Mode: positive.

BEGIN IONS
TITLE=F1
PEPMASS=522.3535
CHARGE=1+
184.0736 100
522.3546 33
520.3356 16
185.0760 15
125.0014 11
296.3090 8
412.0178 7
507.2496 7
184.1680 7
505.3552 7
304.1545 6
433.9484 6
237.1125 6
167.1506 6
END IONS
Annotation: Ion formula C26H53NO7P+; adduct and structure open. Likely class: Glycerophospholipids. Retention time: 874 s.

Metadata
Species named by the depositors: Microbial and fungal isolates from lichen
Acquired on: maXis
Material: agar culture extract
Dataset: Lichen isolates
